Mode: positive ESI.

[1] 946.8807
88.112 / 47
201.849 / 41
335.735 / 42
453.782 / 45
647.597 / 100 <C42H79O4+>
661.611 / 72 <C43H81O4+>
675.627 / 73 <C44H83O4+>
767.691 / 61
-> Composition C60H116NO6+; not identified further. Class: Glycerolipids.

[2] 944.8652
136.922 / 12
577.515 / 17
617.544 / 20
645.583 / 100 <C42H77O4+>
712.007 / 18
-> C60H114NO6+; most likely C60H110O6 as [M+NH4]+. No structure assigned. Class: Glycerolipids.

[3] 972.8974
88.112 / 20
195.799 / 19
217.135 / 19
536.411 / 19
589.521 / 25 <C38H69O4+>
673.610 / 100 <C44H81O4+>
701.640 / 28
-> Composition C62H118NO6+; not identified further. Class: Glycerolipids.

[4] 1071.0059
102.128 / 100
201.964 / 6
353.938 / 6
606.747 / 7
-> Composition C69H132NO6+; not identified further. Class: Glycerolipids.

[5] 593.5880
57.034 / 33 <C3H5O+>
57.070 / 97 <C4H9+>
71.086 / 100 <C5H11+>
85.101 / 64 <C6H13+>
99.117 / 15 <C7H15+>
282.969 / 14
593.581 / 22 <precursor>
-> C39H77O3+ fits the precursor and fragments; [M+H]+ of C39H76O3. Structure not assigned.

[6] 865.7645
71.086 / 15 <C5H11+>
81.070 / 11 <C6H9+>
83.086 / 14 <C6H11+>
85.101 / 6 <C6H13+>
95.086 / 17 <C7H11+>
97.101 / 12 <C7H13+>
109.101 / 15 <C8H13+>
551.503 / 14
552.506 / 16
563.501 / 25 <C34H68NaO4+>
564.506 / 39
565.521 / 32 <C36H69O4+>
566.523 / 61
577.521 / 31 <C37H69O4+>
578.524 / 56
579.535 / 13
580.539 / 23
591.536 / 50 <C38H71O4+>
592.538 / 100
594.556 / 11
606.551 / 17
865.760 / 65 <precursor>
-> Best ion formula, uncertain: C55H102NaO5+.

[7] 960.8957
81.070 / 6 <C6H9+>
83.086 / 7 <C6H11+>
85.101 / 4 <C6H13+>
88.112 / 13
95.086 / 13 <C7H11+>
109.102 / 4 <C8H13+>
123.117 / 5 <C9H15+>
349.347 / 7 <C24H45O+>
549.488 / 16 <C35H65O4+>
577.520 / 100 <C37H69O4+>
605.545 / 7
661.614 / 86 <C43H81O4+>
687.629 / 82 <C45H83O4+>
689.643 / 13 <C45H85O4+>
-> Composition C61H118NO6+; not identified further. Class: Glycerolipids.

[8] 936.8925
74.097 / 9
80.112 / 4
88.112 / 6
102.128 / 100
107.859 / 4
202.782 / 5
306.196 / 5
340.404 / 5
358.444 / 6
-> Composition C59H118NO6+; not identified further. Class: Glycerolipids.

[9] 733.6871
89.060 / 19
133.102 / 15 <C10H13+>
159.906 / 12
187.148 / 23 <C14H19+>
208.114 / 13
213.164 / 18 <C16H21+>
241.194 / 16 <C18H25+>
242.169 / 14
367.336 / 100 <C27H43+>
-> Best formula C51H88O2 as [M+H]+; not identified further.

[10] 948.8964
95.086 / 44 <C7H11+>
118.041 / 43 <C8H6O+•>
204.063 / 52
537.484 / 55
545.309 / 46
551.505 / 77 <C35H67O4+>
649.612 / 100 <C42H81O4+>
661.620 / 63
675.629 / 90 <C44H83O4+>
876.985 / 52
894.569 / 48
-> Lipid: TG 57:1 (C60H114O6, [M+NH4]+). Sum composition; the individual chains are not resolved.

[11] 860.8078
90.940 / 7
95.086 / 8 <C7H11+>
139.124 / 6
172.901 / 6
227.996 / 7
265.254 / 12 <C18H33O+>
577.518 / 80 <C37H69O4+>
603.537 / 100 <C39H71O4+>
-> C55H106NO5+; most likely C55H102O5 as [M+NH4]+. No structure assigned. Class: Glycerolipids.

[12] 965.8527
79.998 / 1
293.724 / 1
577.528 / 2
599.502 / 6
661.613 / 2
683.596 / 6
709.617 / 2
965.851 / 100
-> Best ion formula, uncertain: C61H114NaO6+.

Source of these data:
Sample origin: Homo sapiens
Instrument: Thermo Q Exactive Orbitrap
Study design: Lipidomics of prostate cancer 22Rv1 cells comparing control with two CRISPR knockouts of THEM6, a gene linked to treatment resistance and lipid homeostasis. Each cell line was extracted in three biological replicates with three technical injections each.
Preparation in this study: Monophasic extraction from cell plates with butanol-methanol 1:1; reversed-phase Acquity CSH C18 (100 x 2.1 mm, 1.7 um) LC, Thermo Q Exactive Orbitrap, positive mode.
Sample metadata: material: prostate cancer cells; strain: 22Rv1; extract: butanol-methanol 1:1; genotype: wild type control
Dataset: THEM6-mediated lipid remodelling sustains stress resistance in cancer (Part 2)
